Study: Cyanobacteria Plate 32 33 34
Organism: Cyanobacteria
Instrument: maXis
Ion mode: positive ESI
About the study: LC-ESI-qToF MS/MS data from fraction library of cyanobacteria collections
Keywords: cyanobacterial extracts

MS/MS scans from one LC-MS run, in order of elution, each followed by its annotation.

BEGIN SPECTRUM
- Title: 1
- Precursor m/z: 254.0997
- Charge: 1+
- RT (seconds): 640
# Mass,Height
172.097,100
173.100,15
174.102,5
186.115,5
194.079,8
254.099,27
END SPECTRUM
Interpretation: C10H17NNaO5+; most likely C10H17NO5 as [M+Na]+. No structure assigned. Likely class: Carboxylic acids and derivatives. Confidence 0.91.
Candidates for C10H17NO5 [M+Na]+, with the chance of each: 2-[acetyl(2-acetyloxyethyl)amino]ethyl acetate, CC(=O)OCCN(CCOC(C)=O)C(C)=O (0.42) | (2-acetamido-3-acetyloxybutyl) acetate, CC(=O)NC(COC(C)=O)C(C)OC(C)=O (0.04) | CC(=O)OCC(COC(C)=O)N(C)C(C)=O (in silico) (0.03) | other (0.51)
Annotated peaks: m/z 254.099 C10H17NNaO5+ (precursor) | m/z 194.079 C8H13NNaO3+ loss of C2H4O2 | m/z 172.097 C8H14NO3+ loss of C2H3NaO2

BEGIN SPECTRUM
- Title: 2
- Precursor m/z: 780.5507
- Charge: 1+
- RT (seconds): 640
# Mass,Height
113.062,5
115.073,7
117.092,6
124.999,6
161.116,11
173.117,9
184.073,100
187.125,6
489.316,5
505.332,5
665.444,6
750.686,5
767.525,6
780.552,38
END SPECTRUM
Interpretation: Lipid: PC 36:5 (C44H78NO8P, [M+H]+).
Annotated peaks: m/z 780.552 C44H79NO8P+ (precursor) | m/z 489.316 C29H46O4P+ | m/z 184.073 C5H15NO4P+ | m/z 173.117 C9H17O3+ | m/z 124.999 C2H6O4P+ | m/z 117.092 C6H13O2+

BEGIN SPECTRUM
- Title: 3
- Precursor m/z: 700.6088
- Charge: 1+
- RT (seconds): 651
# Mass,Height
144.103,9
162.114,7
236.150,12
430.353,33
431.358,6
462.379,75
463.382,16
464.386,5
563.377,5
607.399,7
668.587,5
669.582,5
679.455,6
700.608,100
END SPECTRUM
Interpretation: Ion formula C41H82NO7+; adduct and structure open. Confidence 0.95.
Annotated peaks: m/z 700.608 C41H82NO7+ (precursor) | m/z 462.379 C25H52NO6+ | m/z 430.353 C24H48NO5+ | m/z 236.150 C10H22NO5+

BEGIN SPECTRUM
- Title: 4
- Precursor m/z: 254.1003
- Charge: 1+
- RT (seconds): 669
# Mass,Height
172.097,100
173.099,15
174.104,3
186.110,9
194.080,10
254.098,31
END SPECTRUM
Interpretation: C10H17NNaO5+; most likely C10H17NO5 as [M+Na]+. No structure assigned. Likely class: Carboxylic acids and derivatives. Confidence 0.91.
Candidates for C10H17NO5 [M+Na]+, with the chance of each: 2-[acetyl(2-acetyloxyethyl)amino]ethyl acetate, CC(=O)OCCN(CCOC(C)=O)C(C)=O (0.42) | (2-acetamido-3-acetyloxybutyl) acetate, CC(=O)NC(COC(C)=O)C(C)OC(C)=O (0.04) | CC(=O)OCC(COC(C)=O)N(C)C(C)=O (in silico) (0.03) | other (0.51)
Annotated peaks: m/z 254.098 C10H17NNaO5+ (precursor) | m/z 194.080 C8H13NNaO3+ loss of C2H4O2 | m/z 172.097 C8H14NO3+ loss of C2H3NaO2

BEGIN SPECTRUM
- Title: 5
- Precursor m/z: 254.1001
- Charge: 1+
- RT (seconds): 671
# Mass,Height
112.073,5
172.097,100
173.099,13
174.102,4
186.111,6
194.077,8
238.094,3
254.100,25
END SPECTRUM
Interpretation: C10H17NNaO5+; most likely C10H17NO5 as [M+Na]+. No structure assigned. Likely class: Carboxylic acids and derivatives. Confidence 0.91.
Candidates for C10H17NO5 [M+Na]+, with the chance of each: 2-[acetyl(2-acetyloxyethyl)amino]ethyl acetate, CC(=O)OCCN(CCOC(C)=O)C(C)=O (0.42) | (2-acetamido-3-acetyloxybutyl) acetate, CC(=O)NC(COC(C)=O)C(C)OC(C)=O (0.04) | CC(=O)OCC(COC(C)=O)N(C)C(C)=O (in silico) (0.03) | other (0.51)
Annotated peaks: m/z 254.100 C10H17NNaO5+ (precursor) | m/z 172.097 C8H14NO3+ loss of C2H3NaO2 | m/z 112.073 C4H11NNaO+

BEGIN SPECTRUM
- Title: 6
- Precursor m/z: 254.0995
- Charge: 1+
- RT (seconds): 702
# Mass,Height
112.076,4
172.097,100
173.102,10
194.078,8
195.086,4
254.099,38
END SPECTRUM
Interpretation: C10H17NNaO5+; most likely C10H17NO5 as [M+Na]+. No structure assigned. Likely class: Carboxylic acids and derivatives. Confidence 0.91.
Candidates for C10H17NO5 [M+Na]+, with the chance of each: 2-[acetyl(2-acetyloxyethyl)amino]ethyl acetate, CC(=O)OCCN(CCOC(C)=O)C(C)=O (0.42) | (2-acetamido-3-acetyloxybutyl) acetate, CC(=O)NC(COC(C)=O)C(C)OC(C)=O (0.04) | CC(=O)OCC(COC(C)=O)N(C)C(C)=O (in silico) (0.03) | other (0.51)
Annotated peaks: m/z 254.099 C10H17NNaO5+ (precursor) | m/z 194.078 C8H13NNaO3+ loss of C2H4O2 | m/z 172.097 C8H14NO3+ loss of C2H3NaO2 | m/z 112.076 C6H10NO+

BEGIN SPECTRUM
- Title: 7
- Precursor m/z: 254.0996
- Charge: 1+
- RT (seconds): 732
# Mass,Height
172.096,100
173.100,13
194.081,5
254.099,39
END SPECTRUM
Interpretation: C10H17NNaO5+; most likely C10H17NO5 as [M+Na]+. No structure assigned. Likely class: Carboxylic acids and derivatives. Confidence 0.91.
Candidates for C10H17NO5 [M+Na]+, with the chance of each: 2-[acetyl(2-acetyloxyethyl)amino]ethyl acetate, CC(=O)OCCN(CCOC(C)=O)C(C)=O (0.42) | (2-acetamido-3-acetyloxybutyl) acetate, CC(=O)NC(COC(C)=O)C(C)OC(C)=O (0.04) | CC(=O)OCC(COC(C)=O)N(C)C(C)=O (in silico) (0.03) | other (0.51)
Annotated peaks: m/z 254.099 C10H17NNaO5+ (precursor) | m/z 194.081 C10H12NO3+ loss of H5NaO2 | m/z 172.096 C8H14NO3+ loss of C2H3NaO2

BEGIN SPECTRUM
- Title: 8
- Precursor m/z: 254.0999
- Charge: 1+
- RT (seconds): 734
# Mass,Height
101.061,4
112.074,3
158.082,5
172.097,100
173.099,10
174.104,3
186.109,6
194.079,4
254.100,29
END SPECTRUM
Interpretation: C10H17NNaO5+; most likely C10H17NO5 as [M+Na]+. No structure assigned. Likely class: Carboxylic acids and derivatives. Confidence 0.91.
Candidates for C10H17NO5 [M+Na]+, with the chance of each: 2-[acetyl(2-acetyloxyethyl)amino]ethyl acetate, CC(=O)OCCN(CCOC(C)=O)C(C)=O (0.42) | (2-acetamido-3-acetyloxybutyl) acetate, CC(=O)NC(COC(C)=O)C(C)OC(C)=O (0.04) | CC(=O)OCC(COC(C)=O)N(C)C(C)=O (in silico) (0.03) | other (0.51)
Annotated peaks: m/z 254.100 C10H17NNaO5+ (precursor) | m/z 194.079 C8H13NNaO3+ loss of C2H4O2 | m/z 172.097 C8H14NO3+ loss of C2H3NaO2 | m/z 158.082 C7H12NO3+ loss of C3H5NaO2
